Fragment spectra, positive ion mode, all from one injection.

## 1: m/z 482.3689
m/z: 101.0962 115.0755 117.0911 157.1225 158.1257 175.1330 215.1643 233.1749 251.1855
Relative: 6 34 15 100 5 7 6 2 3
label: [C6H13O+] [C6H11O2+] [C6H13O2+] [C9H17O2+] - [C9H19O3+] [C12H23O3+] - -
ID: Ion C24H52NO8+, likely [M+NH4]+ of C24H48O8; structure open. Likely class: Organooxygen compounds. Confidence 0.97. RT = 6.5 min.
Ranked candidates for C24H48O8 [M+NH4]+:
C=CCOCC(C)OCC(C)OCC(C)OCC(C)OCC(C)OCC(C)OCC(C)O (in silico) 17%
none of these 83%

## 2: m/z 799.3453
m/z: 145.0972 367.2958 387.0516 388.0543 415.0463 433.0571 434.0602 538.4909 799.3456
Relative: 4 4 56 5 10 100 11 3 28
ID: No annotation. RT = 8.1 min

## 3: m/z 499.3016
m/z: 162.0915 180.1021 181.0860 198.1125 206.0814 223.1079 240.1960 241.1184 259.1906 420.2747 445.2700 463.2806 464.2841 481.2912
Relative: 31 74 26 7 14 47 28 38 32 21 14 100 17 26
label: [C10H12NO+] [C10H14NO2+] [C10H13O3+] [C10H16NO3+] [C11H12NO3+] [C11H15N2O3+] [C14H26NO2+] [C11H17N2O4+] [C14H27O4+] [C24H38NO5+ (CH5NO3 lost)] [C25H37N2O5+ (3 H2O lost)] [C25H39N2O6+ (2 H2O lost)] - [C25H41N2O7+ (H2O lost)]
ID: Ion C25H43N2O8+, likely [M+H]+ of C25H42N2O8; structure open. Confidence 0.96. RT = 5.9 min

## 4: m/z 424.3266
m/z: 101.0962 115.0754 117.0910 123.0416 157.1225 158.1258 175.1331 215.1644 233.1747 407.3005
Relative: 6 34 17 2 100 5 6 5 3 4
label: [C6H13O+] [C6H11O2+] [C6H13O2+] - [C9H17O2+] - [C9H19O3+] [C12H23O3+] - -
ID: Ion C21H46NO7+, likely [M+NH4]+ of C21H42O7; structure open. Likely class: Organooxygen compounds. Confidence 0.99. RT = 6.1 min.
Ranked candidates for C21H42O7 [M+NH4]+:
C=CCOCC(C)OCC(C)OCC(C)OCC(C)OCC(C)OCC(C)O 46%
none of these 54%

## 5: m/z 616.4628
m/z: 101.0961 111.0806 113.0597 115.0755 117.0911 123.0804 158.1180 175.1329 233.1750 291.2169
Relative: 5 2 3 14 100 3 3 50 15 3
label: [C6H13O+] - - [C6H11O2+] [C6H13O2+] - - [C9H19O3+] [C12H25O4+] -
ID: PPG (10), CC(O)COC(C)COC(C)COC(C)COC(C)COC(C)COC(C)COC(C)COC(C)COC(C)CO or a close isomer (C30H62O11, [M+NH4]+). Confidence 0.92. RT = 5.9 min.
Ranked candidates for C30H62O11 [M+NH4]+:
PPG (10), CC(O)COC(C)COC(C)COC(C)COC(C)COC(C)COC(C)COC(C)COC(C)COC(C)CO 47%
CC(O)COC(C)COC(C)COC(C)COC(C)COCC(C)OCC(C)OCC(C)OCC(C)OCC(C)O 10%
none of these 43%

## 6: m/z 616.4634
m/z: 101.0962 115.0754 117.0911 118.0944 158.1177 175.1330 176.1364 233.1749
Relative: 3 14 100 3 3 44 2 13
label: - [C6H11O2+] [C6H13O2+] - - [C9H19O3+] - [C12H25O4+]
ID: PPG (10), CC(O)COC(C)COC(C)COC(C)COC(C)COC(C)COC(C)COC(C)COC(C)COC(C)CO or a close isomer (C30H62O11, [M+NH4]+). Likely class: Organooxygen compounds. Confidence 0.94. RT = 6.0 min.
Ranked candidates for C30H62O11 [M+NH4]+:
PPG (10), CC(O)COC(C)COC(C)COC(C)COC(C)COC(C)COC(C)COC(C)COC(C)COC(C)CO 48%
CC(O)COC(C)COC(C)COC(C)COC(C)COCC(C)OCC(C)OCC(C)OCC(C)OCC(C)O 10%
none of these 42%

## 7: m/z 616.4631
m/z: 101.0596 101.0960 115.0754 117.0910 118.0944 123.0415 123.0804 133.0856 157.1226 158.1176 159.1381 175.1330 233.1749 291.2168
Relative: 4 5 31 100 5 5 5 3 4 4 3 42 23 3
label: - [C6H13O+] [C6H11O2+] [C6H13O2+] - - [C8H11O+] - - - - [C9H19O3+] [C12H25O4+] -
ID: PPG (10), CC(O)COC(C)COC(C)COC(C)COC(C)COC(C)COC(C)COC(C)COC(C)COC(C)CO or a close isomer (C30H62O11, [M+NH4]+). Likely class: Organooxygen compounds. Confidence 0.92. RT = 6.1 min.
Ranked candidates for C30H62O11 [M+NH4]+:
PPG (10), CC(O)COC(C)COC(C)COC(C)COC(C)COC(C)COC(C)COC(C)COC(C)COC(C)CO 46%
CC(O)COC(C)COC(C)COC(C)COC(C)COCC(C)OCC(C)OCC(C)OCC(C)OCC(C)O 10%
none of these 44%

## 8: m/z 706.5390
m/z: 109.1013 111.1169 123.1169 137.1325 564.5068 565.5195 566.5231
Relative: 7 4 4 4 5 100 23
label: [C8H13+] [C8H15+] [C9H15+] - - [C36H69O4+ (C2H8NO4P lost)] -
ID: Fragments are those of a phosphatidylethanolamine. Mass fits PE 33:0, C38H76NO8P, as [M+H]+. RT = 8.2 min

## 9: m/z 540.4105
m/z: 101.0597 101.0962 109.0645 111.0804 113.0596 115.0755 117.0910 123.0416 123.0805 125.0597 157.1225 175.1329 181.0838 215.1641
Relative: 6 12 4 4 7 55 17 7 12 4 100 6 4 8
label: [C5H9O2+] [C6H13O+] [C7H9O+] - [C6H9O2+] [C6H11O2+] [C6H13O2+] - [C8H11O+] [C7H9O2+] [C9H17O2+] [C9H19O3+] - [C12H23O3+]
ID: Ion C27H58NO9+, likely [M+NH4]+ of C27H54O9; structure open. Likely class: Organooxygen compounds. Confidence 0.94. RT = 6.9 min.
Ranked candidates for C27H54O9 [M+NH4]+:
C=CCOCC(C)OCC(C)OCC(C)OCC(C)OCC(C)OCC(C)OCC(C)OCC(C)O (in silico) 14%
C=CCOC(C)COC(C)COC(C)COC(C)COC(C)COC(C)COC(C)COC(C)CO (in silico) 4%
none of these 82%

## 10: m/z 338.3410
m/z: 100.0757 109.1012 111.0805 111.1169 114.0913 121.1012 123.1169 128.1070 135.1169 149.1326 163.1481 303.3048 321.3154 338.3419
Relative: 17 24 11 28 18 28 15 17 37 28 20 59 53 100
label: - [C8H13+] - [C8H15+] [C6H12NO+] [C9H13+] [C9H15+] [C7H14NO+] [C10H15+] [C11H17+ (C11H27NO lost)] [C12H19+ (C10H25NO lost)] [C22H39+ (H2O + NH3 lost)] [C22H41O+ (NH3 lost)] [C22H44NO+ (precursor)]
ID: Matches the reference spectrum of FA 22:1 amide: C22H43NO, ion [M+H]+. RT = 8.9 min

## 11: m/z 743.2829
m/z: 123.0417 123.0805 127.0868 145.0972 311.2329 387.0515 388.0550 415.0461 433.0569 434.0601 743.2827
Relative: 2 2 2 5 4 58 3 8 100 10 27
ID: Not annotated. RT = 7.2 min

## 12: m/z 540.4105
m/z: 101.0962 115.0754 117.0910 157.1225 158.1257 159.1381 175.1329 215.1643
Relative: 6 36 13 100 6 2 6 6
label: [C6H13O+] [C6H11O2+] [C6H13O2+] [C9H17O2+] - - [C9H19O3+] [C12H23O3+]
ID: Ion C27H58NO9+, likely [M+NH4]+ of C27H54O9; structure open. Likely class: Organooxygen compounds. Confidence 0.96. RT = 7.0 min.
Ranked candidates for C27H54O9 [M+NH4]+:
C=CCOCC(C)OCC(C)OCC(C)OCC(C)OCC(C)OCC(C)OCC(C)OCC(C)O (in silico) 14%
C=CCOC(C)COC(C)COC(C)COC(C)COC(C)COC(C)COC(C)COC(C)CO (in silico) 4%
none of these 82%

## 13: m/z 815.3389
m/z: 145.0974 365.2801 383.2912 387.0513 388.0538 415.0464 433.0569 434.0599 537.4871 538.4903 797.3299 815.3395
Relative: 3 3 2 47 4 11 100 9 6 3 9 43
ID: Not annotated. RT = 6.8 min

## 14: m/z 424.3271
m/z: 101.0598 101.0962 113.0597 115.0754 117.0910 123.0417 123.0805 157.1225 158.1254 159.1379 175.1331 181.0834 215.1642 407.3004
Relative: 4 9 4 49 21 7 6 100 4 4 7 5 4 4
label: [C5H9O2+] [C6H13O+] [C6H9O2+] [C6H11O2+] [C6H13O2+] - [C8H11O+] [C9H17O2+] - [C9H19O2+] [C9H19O3+] - [C12H23O3+] -
ID: Ion C21H46NO7+, likely [M+NH4]+ of C21H42O7; structure open. Confidence 0.97. RT = 5.9 min.
Ranked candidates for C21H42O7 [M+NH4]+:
C=CCOCC(C)OCC(C)OCC(C)OCC(C)OCC(C)OCC(C)O 46%
none of these 54%

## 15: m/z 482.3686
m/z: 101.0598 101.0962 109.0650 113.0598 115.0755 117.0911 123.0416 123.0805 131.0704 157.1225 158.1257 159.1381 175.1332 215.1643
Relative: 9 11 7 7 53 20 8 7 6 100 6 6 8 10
label: [C5H9O2+] [C6H13O+] [C7H9O+] [C6H9O2+] [C6H11O2+] [C6H13O2+] - [C8H11O+] [C6H11O3+] [C9H17O2+] - [C9H19O2+] [C9H19O3+] [C12H23O3+]
ID: Ion C24H52NO8+, likely [M+NH4]+ of C24H48O8; structure open. Likely class: Organooxygen compounds. Confidence 0.95. RT = 6.4 min.
Ranked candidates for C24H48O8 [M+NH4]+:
C=CCOCC(C)OCC(C)OCC(C)OCC(C)OCC(C)OCC(C)OCC(C)O (in silico) 17%
none of these 83%

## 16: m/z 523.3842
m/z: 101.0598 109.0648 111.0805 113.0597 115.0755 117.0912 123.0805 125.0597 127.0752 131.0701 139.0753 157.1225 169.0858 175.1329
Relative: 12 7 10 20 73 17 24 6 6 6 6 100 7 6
label: [C5H9O2+] [C7H9O+] [C7H11O+] [C6H9O2+] [C6H11O2+] [C6H13O2+] [C8H11O+] [C7H9O2+] [C7H11O2+] [C6H11O3+] [C8H11O2+] [C9H17O2+] [C9H13O3+] [C9H19O3+]
ID: The ion is C27H55O9+. This ion alone may not settle the call. Confidence 0.93. RT = 6.9 min

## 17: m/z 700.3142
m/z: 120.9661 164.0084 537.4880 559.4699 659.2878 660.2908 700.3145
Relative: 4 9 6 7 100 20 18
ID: No confident match or formula. RT = 8.3 min

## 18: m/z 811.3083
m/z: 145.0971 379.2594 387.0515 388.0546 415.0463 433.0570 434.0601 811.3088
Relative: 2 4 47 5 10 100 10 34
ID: Unassigned. RT = 6.7 min

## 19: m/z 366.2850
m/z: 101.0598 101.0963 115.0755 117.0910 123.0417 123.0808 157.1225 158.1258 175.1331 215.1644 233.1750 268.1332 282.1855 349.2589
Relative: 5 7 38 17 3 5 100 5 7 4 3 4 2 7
label: [C5H9O2+] [C6H13O+] [C6H11O2+] [C6H13O2+] - [C8H11O+] [C9H17O2+] - [C9H19O3+ (C9H21NO3 lost)] - - - - [C18H37O6+ (NH3 lost)]
ID: Ion C18H40NO6+, likely [M+NH4]+ of C18H36O6; structure open. Confidence 0.99. RT = 5.5 min.
Ranked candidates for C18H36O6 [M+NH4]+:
1,5,9,13,17,21-hexaoxacyclotetracosane, C1COCCCOCCCOCCCOCCCOCCCOC1 8%
CC1COC(C)COC(C)COC(C)COC(C)COC(C)CO1 8%
none of these 84%

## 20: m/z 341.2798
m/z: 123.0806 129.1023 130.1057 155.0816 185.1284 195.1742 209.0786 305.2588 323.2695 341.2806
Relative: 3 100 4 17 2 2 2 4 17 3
label: - [C6H13N2O+] - [C7H11N2O2+ (C12H26O lost)] - - - [C19H33N2O+ (2 H2O lost)] [C19H35N2O2+ (H2O lost)] [C19H37N2O3+ (precursor)]
ID: Ion C19H37N2O3+, likely [M+H]+ of C19H36N2O3; structure open. Likely class: Carboxylic acids and derivatives. Confidence 0.84. RT = 6.6 min.
Ranked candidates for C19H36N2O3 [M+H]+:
CCCCCCCCCC(O)C(C)C(=O)NC1CCCCNC1=O (in silico) 10%
none of these 90%

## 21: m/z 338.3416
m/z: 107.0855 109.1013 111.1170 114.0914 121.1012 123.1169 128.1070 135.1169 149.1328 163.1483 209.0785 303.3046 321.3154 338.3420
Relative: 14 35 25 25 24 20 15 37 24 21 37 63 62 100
label: - [C8H13+] [C8H15+] [C6H12NO+] [C9H13+] [C9H15+] [C7H14NO+] [C10H15+] [C11H17+ (C11H27NO lost)] [C12H19+ (C10H25NO lost)] - [C22H39+ (H2O + NH3 lost)] [C22H41O+ (NH3 lost)] [C22H44NO+ (precursor)]
ID: Tentative: FA 22:1 amide (C22H43NO, [M+H]+). RT = 8.5 min

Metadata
Organism or sample type: Streptomyces sp.
Acquired on: Q Exactive
Study design: Culture extracts of about 100 Streptomyces strains grown on ISP-2 agar medium were profiled by untargeted LC-MS/MS to expand public MS/MS data on actinomycete natural products. The design is a survey of many strains, with no treatment comparison.
Method: C18 reversed phase, positive mode DDA, Q Exactive
Time: 14 days
Material: culture extract
Extract: methanol
Medium: ISP-2 agar
Dataset: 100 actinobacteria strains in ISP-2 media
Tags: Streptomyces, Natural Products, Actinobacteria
